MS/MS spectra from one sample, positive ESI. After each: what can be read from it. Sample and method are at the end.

{"id": "F1", "z": "1+", "precursor_mz": 369.3513, "ions": [[57.0702, 97, "C4H9+"], [81.0699, 226, "C6H9+"], [83.0855, 145, "C6H11+"], [95.0855, 309, "C7H11+"], [97.1012, 123, "C7H13+"], [107.0855, 97, "C8H11+"], [109.1011, 325, "C8H13+"], [121.1011, 115, "C9H13+"], [123.1167, 141, "C9H15+"], [133.1011, 106, "C10H13+"], [135.1167, 296, "C10H15+"], [147.1167, 475, "C11H15+"], [149.1325, 141, "C11H17+"], [161.1324, 406, "C12H17+"], [175.1480, 163, "C13H19+"], [215.1795, 108, "C16H23+"], [243.2107, 104, "C18H27+"], [369.3512, 1000, "C27H45+ precursor"]]}
Ion formula C27H45+; adduct and structure open. Likely class: Steroids and steroid derivatives. Elutes at 0.0 min.

{"id": "F2", "z": "1+", "precursor_mz": 297.2422, "ions": [[57.0702, 675, "C4H9+"], [60.0446, 367], [67.0543, 322, "C5H7+"], [69.0700, 497, "C5H9+"], [71.0856, 708, "C5H11+"], [81.0700, 731, "C6H9+"], [83.0855, 624, "C6H11+"], [85.1012, 398, "C6H13+"], [93.0699, 304, "C7H9+"], [95.0855, 914, "C7H11+"], [97.1012, 490, "C7H13+"], [107.0854, 265, "C8H11+"], [109.1013, 649, "C8H13+"], [121.1011, 402, "C9H13+"], [123.1167, 247, "C9H15+"], [135.1169, 365, "C10H15+"], [149.1326, 235, "C11H17+"], [279.2320, 1000, "C18H31O2+ (H2O lost)"]]}
Ion formula C18H33O3+; adduct and structure open. Elutes at 0.1 min.

{"id": "F3", "z": "1+", "precursor_mz": 265.2524, "ions": [[55.0545, 136, "C4H7+"], [57.0702, 183, "C4H9+"], [67.0543, 183, "C5H7+"], [69.0700, 392, "C5H9+"], [81.0699, 398, "C6H9+"], [83.0855, 348, "C6H11+"], [93.0699, 159, "C7H9+"], [95.0856, 437, "C7H11+"], [97.1012, 317, "C7H13+"], [107.0855, 167, "C8H11+"], [109.1012, 271, "C8H13+"], [111.1168, 156, "C8H15+"], [121.1012, 258, "C9H13+"], [123.1168, 156, "C9H15+"], [135.1168, 305, "C10H15+"], [149.1325, 181, "C11H17+"], [247.2422, 404, "C18H31+ (H2O lost)"], [265.2525, 1000, "C18H33O+ precursor"]]}
Ion formula C18H33O+; adduct and structure open. Likely class: Fatty Acyls. Elutes at 0.2 min.

{"id": "F4", "z": "1+", "precursor_mz": 381.2992, "ions": [[55.0546, 174, "C4H7+"], [57.0702, 140, "C4H9+"], [67.0544, 207, "C5H7+"], [69.0700, 318, "C5H9+"], [71.0856, 82, "C5H11+"], [81.0699, 317, "C6H9+"], [83.0855, 336, "C6H11+"], [93.0698, 74, "C7H9+"], [95.0855, 461, "C7H11+"], [97.1012, 279, "C7H13+"], [107.0855, 63, "C8H11+"], [109.1011, 254, "C8H13+"], [111.1169, 125, "C8H15+"], [121.1012, 176, "C9H13+"], [135.1169, 138, "C10H15+"], [149.1319, 66, "C11H17+"], [265.2526, 156, "C18H33O+"], [381.2999, 1000, "C23H41O4+ precursor"]]}
Ion formula C23H41O4+; adduct and structure open. Likely class: Glycerolipids. Elutes at 0.2 min.

{"id": "F5", "z": "1+", "precursor_mz": 255.2319, "ions": [[55.0546, 406, "C4H7+"], [57.0702, 952, "C4H9+"], [67.0544, 345, "C5H7+"], [69.0700, 1000, "C5H9+"], [71.0856, 678, "C5H11+"], [81.0699, 603, "C6H9+"], [83.0856, 972, "C6H11+"], [85.1012, 443, "C6H13+"], [95.0856, 710, "C7H11+"], [97.1013, 844, "C7H13+"], [107.0857, 288, "C8H11+"], [109.1012, 501, "C8H13+"], [121.1012, 438, "C9H13+"], [135.1170, 410, "C10H15+"], [149.1324, 433], [213.9228, 554], [219.2108, 670, "C16H27+ (2 H2O lost)"], [237.2212, 372, "C16H29O+ (H2O lost)"]]}
Ion formula C16H31O2+; adduct and structure open. Likely class: Fatty Acyls. Elutes at 0.2 min.

{"id": "F6", "z": "1+", "precursor_mz": 233.1017, "ions": [[57.0338, 354, "C3H5O+"], [61.0286, 57, "C2H5O2+"], [75.0441, 59, "C3H7O2+"], [80.9479, 43], [96.9218, 71], [113.0597, 90, "C6H9O2+"], [117.0546, 1000, "C5H9O3+"], [118.0580, 51], [118.0862, 51], [119.0897, 44], [131.0702, 28], [158.1176, 206], [164.9204, 134], [168.9460, 30], [173.0808, 82, "C8H13O4+ (C2H4O2 lost)"], [191.0403, 85], [191.0915, 68, "C8H15O5+ (C2H2O lost)"], [233.1035, 41, "C10H17O6+ precursor"]]}
Ion formula C10H17O6+; adduct and structure open. Elutes at 0.4 min.

{"id": "F7", "z": "1+", "precursor_mz": 192.1594, "ions": [[59.0493, 25, "C3H7O+"], [98.0964, 114, "C6H12N+ (C3H10O3 lost)"], [114.0913, 13, "C6H12NO+ (C3H10O2 lost)"], [116.1069, 59, "C6H14NO+ (C3H8O2 lost)"], [138.1277, 11, "C9H16N+ (3 H2O lost)"], [156.1382, 127, "C9H18NO+ (2 H2O lost)"], [157.1415, 13], [174.1487, 539, "C9H20NO2+ (H2O lost)"], [175.1523, 51], [192.1593, 1000, "C9H22NO3+ precursor"]]}
[M+H]+, C9H21NO3, CC(O)CN(CC(C)O)CC(C)O, Triisopropanolamine [level 2] Regioisomers cannot be ruled out by MS2. Elutes at 0.4 min.

{"id": "F8", "z": "1+", "precursor_mz": 150.0582, "ions": [[56.0498, 569, "C3H6N+ (C2H6O2S lost)"], [57.0338, 73], [61.0109, 167, "C2H5S+ (C3H7NO2 lost)"], [74.0601, 62, "C3H8NO+ (C2H4OS lost)"], [81.0698, 74], [89.0597, 759], [93.0699, 79], [95.0855, 79], [102.0550, 232, "C4H8NO2+ (CH4S lost)"], [104.0528, 1000, "C4H10NS+ (CH2O2 lost)"], [105.0699, 120], [107.0854, 90], [119.0175, 72], [121.0284, 66], [123.0804, 103], [128.0224, 136], [133.0318, 691, "C5H9O2S+ (NH3 lost)"], [150.0559, 223]]}
Tentative: Methionine (C5H11NO2S, [M+H]+), S(C)CCC(N)C(=O)O, or a close isomer. Elutes at 0.5 min.

{"id": "F9", "z": "1+", "precursor_mz": 128.0707, "ions": [[55.0545, 69, "C4H7+ (C2H3NO2 lost)"], [57.0450, 115], [58.0654, 44, "C3H8N+ (C3H2O2 lost)"], [69.0335, 102, "C4H5O+ (C2H5NO lost)"], [71.0492, 39, "C4H7O+ (C2H3NO lost)"], [81.0699, 61], [82.0651, 798, "C5H8N+ (CH2O2 lost)"], [83.0491, 61, "C5H7O+ (CH3NO lost)"], [83.0684, 51], [83.0854, 40], [84.0443, 158, "C4H6NO+ (C2H4O lost)"], [85.0284, 38, "C4H5O2+ (C2H5N lost)"], [86.0600, 158, "C4H8NO+ (C2H2O lost)"], [100.0757, 163, "C5H10NO+ (CO lost)"], [109.0284, 36], [110.0600, 76, "C6H8NO+ (H2O lost)"], [111.0440, 47, "C6H7O2+ (NH3 lost)"], [128.0706, 1000, "C6H10NO2+ precursor"]]}
Ion formula C6H10NO2+; adduct and structure open. Elutes at 0.6 min.

{"id": "F10", "z": "1+", "precursor_mz": 209.0919, "ions": [[57.0338, 105], [74.0237, 148, "C2H4NO2+"], [84.9597, 117], [94.0651, 1000, "C6H8N+ from *c1ccccc1N"], [99.0077, 99, "C4H3O3+"], [117.0546, 186], [120.0444, 184, "C7H6NO+ from *C(=O)c1ccccc1N"], [120.0808, 99], [121.0842, 215], [136.0757, 471, "C8H10NO+ from *CC(=O)c1ccccc1N"], [146.0600, 550, "C9H8NO+ (CH5NO2 lost)"], [150.0548, 295, "C8H8NO2+ (C2H5NO lost)"], [163.0865, 138, "C9H11N2O+ (CH2O2 lost)"], [164.0705, 89, "C9H10NO2+ (CH3NO lost)"], [167.0899, 89], [174.0550, 344, "C10H8NO2+ (H2O + NH3 lost)"], [192.0655, 951, "C10H10NO3+ (NH3 lost)"], [193.0690, 105]]}
Putatively Kynurenine (C10H12N2O3, [M+H]+): Nc1ccccc1C(=O)CC(N)C(=O)O. Elutes at 0.7 min.

{"id": "F11", "z": "1+", "precursor_mz": 369.3504, "ions": [[81.0699, 279, "C6H9+"], [83.0855, 176, "C6H11+"], [95.0855, 303, "C7H11+"], [97.1014, 132, "C7H13+"], [107.0855, 120, "C8H11+"], [109.1012, 383, "C8H13+"], [121.1011, 124, "C9H13+"], [123.1168, 159, "C9H15+"], [133.1011, 137, "C10H13+"], [135.1169, 321, "C10H15+"], [147.1168, 533, "C11H15+"], [149.1325, 163, "C11H17+"], [161.1326, 495, "C12H17+"], [175.1483, 162, "C13H19+"], [222.0439, 340], [240.0540, 164], [243.2113, 121, "C18H27+"], [369.3515, 1000, "C27H45+ precursor"]]}
Ion formula C27H45+; adduct and structure open. Likely class: Steroids and steroid derivatives. Elutes at 0.7 min.

{"id": "F12", "z": "1+", "precursor_mz": 220.1180, "ions": [[69.0700, 34, "C5H9+"], [72.0444, 64, "C3H6NO+"], [85.0648, 55, "C5H9O+"], [90.0550, 1000, "C3H8NO2+"], [90.9766, 66], [98.0237, 52, "C4H4NO2+"], [103.0754, 69, "C5H11O2+ from *C(O)C(C)(C)CO"], [113.0596, 60, "C6H9O2+"], [116.0342, 161, "C4H6NO3+ from *C(=O)NCCC(=O)O"], [124.0757, 77, "C7H10NO+ (C2H8O4 lost)"], [142.0863, 57, "C7H12NO2+ (C2H6O3 lost)"], [172.9402, 31], [177.9665, 45], [184.0968, 241, "C9H14NO3+ (2 H2O lost)"], [190.9517, 34], [202.1074, 381, "C9H16NO4+ (H2O lost)"], [203.1106, 38], [220.1178, 582, "C9H18NO5+ precursor"]]}
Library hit: pantothenic acid; C9H17NO5; [M+H]+; CC(C)(CO)C(O)C(=O)NCCC(=O)O. Class: Organooxygen compounds. Elutes at 0.8 min.

{"id": "F13", "z": "1+", "precursor_mz": 255.2314, "ions": [[57.0701, 996, "C4H9+"], [69.0699, 938, "C5H9+"], [71.0855, 713, "C5H11+"], [81.0698, 905, "C6H9+"], [83.0855, 875, "C6H11+"], [84.9597, 474], [95.0855, 1000, "C7H11+"], [97.0648, 417, "C6H9O+"], [97.1011, 718, "C7H13+"], [109.1013, 742, "C8H13+"], [121.1011, 550, "C9H13+"], [135.1167, 588, "C10H15+"], [149.1326, 459], [195.0627, 568], [195.1378, 854], [213.9229, 570], [219.2109, 564, "C16H27+ (2 H2O lost)"], [232.9312, 443]]}
Ion formula C16H31O2+; adduct and structure open. Likely class: Fatty Acyls. Elutes at 0.9 min.

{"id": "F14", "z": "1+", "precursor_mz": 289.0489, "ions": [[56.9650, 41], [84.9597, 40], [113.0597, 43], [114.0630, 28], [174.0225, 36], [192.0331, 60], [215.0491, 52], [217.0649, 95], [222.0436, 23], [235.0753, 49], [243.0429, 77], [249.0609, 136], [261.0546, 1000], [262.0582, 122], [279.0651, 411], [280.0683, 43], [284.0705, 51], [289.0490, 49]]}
Unassigned. Elutes at 1.3 min.

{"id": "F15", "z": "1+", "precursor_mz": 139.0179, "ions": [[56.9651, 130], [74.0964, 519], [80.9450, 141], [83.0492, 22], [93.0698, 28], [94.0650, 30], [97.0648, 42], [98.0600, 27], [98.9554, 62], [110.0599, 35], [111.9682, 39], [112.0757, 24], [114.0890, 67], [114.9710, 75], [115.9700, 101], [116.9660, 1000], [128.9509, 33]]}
Unknown. Elutes at 1.8 min.

{"id": "F16", "z": "1+", "precursor_mz": 315.1044, "ions": [[57.0338, 18, "C3H5O+"], [117.0547, 72, "C5H9O3+"], [135.0029, 54], [177.0335, 29], [185.0394, 17], [197.9935, 24], [198.9894, 19], [219.0441, 26], [231.0143, 21], [232.9285, 20], [233.1019, 17, "C10H17O6+ (C2H3NaO2 lost)"], [255.0837, 247, "C10H16NaO6+ (C2H4O2 lost)"], [256.0869, 21], [264.9313, 17], [272.0311, 57], [273.0263, 60], [273.0951, 26, "C10H18NaO7+ (C2H2O lost)"], [315.1050, 1000, "C12H20NaO8+ precursor"]]}
C12H20NaO8+; most likely C12H20O8 as [M+Na]+. No structure assigned. Elutes at 2.1 min.
Candidates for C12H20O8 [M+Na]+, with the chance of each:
  [3-(2,3-diacetyloxypropoxy)-2-hydroxypropyl] acetate, CC(=O)OCC(O)COCC(COC(C)=O)OC(C)=O: 26%
  CC(=O)OCC(COCC(CO)OC(C)=O)OC(C)=O: 14%
  [2-(2,3-diacetyloxypropoxy)-3-hydroxypropyl] acetate, CC(=O)OCC(CO)OCC(COC(C)=O)OC(C)=O: 6%
  [3-acetyloxy-2-(2-acetyloxy-1-methoxyethoxy)propyl] acetate, COC(COC(C)=O)OC(COC(C)=O)COC(C)=O: 4%
  2,3-diacetyloxypropyl 4,5-dihydroxypentanoate, CC(=O)OCC(COC(=O)CCC(O)CO)OC(C)=O: 3%
  not listed: 47%

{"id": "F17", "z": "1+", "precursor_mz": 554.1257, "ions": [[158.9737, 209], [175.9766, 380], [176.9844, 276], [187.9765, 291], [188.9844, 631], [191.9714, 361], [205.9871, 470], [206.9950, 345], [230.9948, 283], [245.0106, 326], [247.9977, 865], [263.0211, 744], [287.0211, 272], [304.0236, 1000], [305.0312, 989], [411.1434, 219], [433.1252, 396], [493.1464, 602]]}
Unassigned. Elutes at 2.4 min.

{"id": "F18", "z": "1+", "precursor_mz": 128.0707, "ions": [[55.0545, 82, "C4H7+ (C2H3NO2 lost)"], [57.0337, 38, "C3H5O+ (C3H5NO lost)"], [57.0450, 75], [69.0700, 33, "C5H9+ (CHNO2 lost)"], [71.0491, 42, "C4H7O+ (C2H3NO lost)"], [81.0699, 102], [82.0651, 797, "C5H8N+ (CH2O2 lost)"], [83.0491, 60, "C5H7O+ (CH3NO lost)"], [83.0683, 43], [83.0855, 83], [84.0443, 77, "C4H6NO+ (C2H4O lost)"], [85.0283, 51, "C4H5O2+ (C2H5N lost)"], [86.0599, 74, "C4H8NO+ (C2H2O lost)"], [100.0756, 114, "C5H10NO+ (CO lost)"], [109.0284, 44], [110.0601, 79, "C6H8NO+ (H2O lost)"], [111.0440, 37, "C6H7O2+ (NH3 lost)"], [128.0705, 1000, "C6H10NO2+ precursor"]]}
Ion formula C6H10NO2+; adduct and structure open. Elutes at 2.4 min.

{"id": "F19", "z": "1+", "precursor_mz": 265.1183, "ions": [[83.0603, 37, "C4H7N2+"], [84.0443, 142, "C4H6NO+"], [91.0541, 129, "C7H7+ benzyl/tropylium"], [101.0709, 40, "C4H9N2O+"], [129.0658, 146, "C5H9N2O2+"], [130.0498, 1000, "C5H8NO3+ from *C(CCC(N)=O)C(=O)O"], [131.0533, 48], [136.0756, 153, "C8H10NO+ from *NC(=O)Cc1ccccc1"], [147.0762, 137, "C5H11N2O3+ from *NC(CCC(N)=O)C(=O)O"], [247.1075, 25, "C13H15N2O3+ (H2O lost)"], [248.0911, 34, "C13H14NO4+ (NH3 lost)"], [265.1182, 48, "C13H17N2O4+ precursor"]]}
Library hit: Phenylacetylglutamine; C13H16N2O4; [M+H]+; NC(=O)CCC(NC(=O)Cc1ccccc1)C(=O)O. Belongs to Carboxylic acids and derivatives. Elutes at 2.5 min.

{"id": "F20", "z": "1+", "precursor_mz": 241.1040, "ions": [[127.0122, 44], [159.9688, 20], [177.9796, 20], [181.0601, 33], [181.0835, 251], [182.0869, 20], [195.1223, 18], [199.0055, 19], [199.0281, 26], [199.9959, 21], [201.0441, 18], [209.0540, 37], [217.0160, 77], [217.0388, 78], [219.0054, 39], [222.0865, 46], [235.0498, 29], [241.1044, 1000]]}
Unassigned. Elutes at 2.5 min.

{"id": "F21", "z": "1+", "precursor_mz": 315.1049, "ions": [[57.0337, 10, "C3H5O+"], [86.0964, 12], [89.0596, 9], [102.0914, 27], [110.0711, 9], [117.0545, 49, "C5H9O3+"], [120.0806, 10], [135.0030, 29], [156.0766, 9], [173.0810, 11, "C8H13O4+"], [232.9277, 18], [233.1015, 20, "C10H17O6+ (C2H3NaO2 lost)"], [250.9380, 10], [250.9957, 11], [255.0837, 250, "C10H16NaO6+ (C2H4O2 lost)"], [256.0872, 25], [269.0069, 11], [315.1049, 1000, "C12H20NaO8+ precursor"]]}
C12H20NaO8+; most likely C12H20O8 as [M+Na]+. No structure assigned. Likely class: Glycerolipids. Elutes at 2.8 min.
Candidates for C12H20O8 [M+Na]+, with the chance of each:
  [3-(2,3-diacetyloxypropoxy)-2-hydroxypropyl] acetate, CC(=O)OCC(O)COCC(COC(C)=O)OC(C)=O: 30%
  CC(=O)OCC(COCC(CO)OC(C)=O)OC(C)=O: 18%
  [2-(2,3-diacetyloxypropoxy)-3-hydroxypropyl] acetate, CC(=O)OCC(CO)OCC(COC(C)=O)OC(C)=O: 8%
  [3-acetyloxy-2-(2-acetyloxy-1-methoxyethoxy)propyl] acetate, COC(COC(C)=O)OC(COC(C)=O)COC(C)=O: 4%
  not listed: 40%

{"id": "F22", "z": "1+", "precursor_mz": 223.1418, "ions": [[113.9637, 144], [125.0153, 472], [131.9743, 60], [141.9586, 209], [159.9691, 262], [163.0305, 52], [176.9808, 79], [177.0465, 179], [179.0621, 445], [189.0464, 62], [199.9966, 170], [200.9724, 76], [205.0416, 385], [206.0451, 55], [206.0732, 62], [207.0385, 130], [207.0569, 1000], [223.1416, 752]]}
Not annotated. Elutes at 3.0 min.

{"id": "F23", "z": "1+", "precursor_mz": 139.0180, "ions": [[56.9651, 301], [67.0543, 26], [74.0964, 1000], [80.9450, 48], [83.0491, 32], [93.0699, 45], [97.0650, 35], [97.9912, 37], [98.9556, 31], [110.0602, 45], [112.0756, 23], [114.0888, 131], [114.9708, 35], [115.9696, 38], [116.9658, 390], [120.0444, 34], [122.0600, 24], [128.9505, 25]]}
Unknown. Elutes at 3.1 min.

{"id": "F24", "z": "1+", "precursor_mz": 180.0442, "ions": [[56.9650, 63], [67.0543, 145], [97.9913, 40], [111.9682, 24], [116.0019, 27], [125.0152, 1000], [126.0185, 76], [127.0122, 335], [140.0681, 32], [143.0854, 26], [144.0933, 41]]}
No annotation. Elutes at 3.1 min.

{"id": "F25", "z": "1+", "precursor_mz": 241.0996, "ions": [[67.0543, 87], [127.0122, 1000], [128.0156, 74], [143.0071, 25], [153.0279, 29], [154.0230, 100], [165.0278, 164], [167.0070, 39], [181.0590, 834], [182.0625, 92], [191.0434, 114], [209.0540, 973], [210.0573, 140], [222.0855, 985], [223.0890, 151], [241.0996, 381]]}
No annotation. Elutes at 3.1 min.

{"id": "F26", "z": "1+", "precursor_mz": 285.0205, "ions": [[68.0496, 30], [92.0494, 105, "C6H6N+"], [108.0443, 241, "C6H6NO+"], [130.0166, 31, "C4H5ClN3+"], [156.0113, 1000, "C6H6NO2S+"], [157.0148, 59], [285.0207, 230, "C10H10ClN4O2S+ precursor"]]}
Putatively Sulfachloropyridazine (C10H9ClN4O2S, [M+H]+): Nc1ccc(S(=O)(=O)Nc2ccc(Cl)nn2)cc1 The spectrum does not separate it from Sulfaclozine (Nc1ccc(S(=O)(=O)Nc2cncc(Cl)n2)cc1). (Benzene and substituted derivatives). Elutes at 3.5 min.

{"id": "F27", "z": "1+", "precursor_mz": 191.0911, "ions": [[57.0338, 951, "C3H5O+"], [58.0371, 32], [59.0494, 39], [75.0440, 1000, "C3H7O2+"], [76.0473, 32], [83.0491, 25], [87.0440, 105, "C4H7O2+"], [101.0597, 39], [117.0546, 31], [131.0702, 282, "C6H11O3+ (C2H4O2 lost)"], [149.0808, 58, "C6H13O4+ (C2H2O lost)"], [167.9769, 48], [191.0912, 110, "C8H15O5+ precursor"]]}
Ion formula C8H15O5+; adduct and structure open. Elutes at 3.5 min.

{"id": "F28", "z": "1+", "precursor_mz": 233.1016, "ions": [[57.0338, 361, "C3H5O+"], [61.0286, 59, "C2H5O2+"], [75.0441, 59, "C3H7O2+"], [85.0284, 23], [113.0597, 94, "C6H9O2+"], [117.0545, 1000, "C5H9O3+"], [118.0578, 53], [131.0702, 33], [173.0808, 77, "C8H13O4+ (C2H4O2 lost)"], [191.0913, 71, "C8H15O5+ (C2H2O lost)"], [233.1016, 50, "C10H17O6+ precursor"]]}
Ion formula C10H17O6+; adduct and structure open. Possibly formed in the source. Elutes at 4.0 min.

{"id": "F29", "z": "1+", "precursor_mz": 114.0913, "ions": [[67.0544, 6, "C5H7+ (CH5NO lost)"], [68.0495, 53, "C4H6N+ (C2H6O lost)"], [69.0336, 120, "C4H5O+ (C2H7N lost)"], [69.0699, 50, "C5H9+ (CH3NO lost)"], [70.0370, 6], [70.0652, 11, "C4H8N+ (C2H4O lost)"], [72.0808, 9, "C4H10N+ (C2H2O lost)"], [72.9371, 15], [79.0542, 39, "C6H7+ (H2O + NH3 lost)"], [86.0600, 11, "C4H8NO+ (C2H4 lost)"], [86.0713, 32], [86.0964, 7, "C5H12N+ (CO lost)"], [90.9476, 8], [96.0443, 8], [96.0807, 42, "C6H10N+ (H2O lost)"], [97.0648, 17, "C6H9O+ (NH3 lost)"], [104.0820, 10], [114.0913, 1000, "C6H12NO+ precursor"]]}
Ion formula C6H12NO+; adduct and structure open. Elutes at 4.0 min.

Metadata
Source: Baboon
Mass spectrometer: Q Exactive
Preparation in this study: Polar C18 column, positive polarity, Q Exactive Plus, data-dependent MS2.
Study design: Untargeted LC-MS/MS profiling of baboon blood samples run in positive mode with a pooled QC.
Material: blood
Method: Polar C18, positive polarity, Q Exactive Plus, ddMS2
Dataset: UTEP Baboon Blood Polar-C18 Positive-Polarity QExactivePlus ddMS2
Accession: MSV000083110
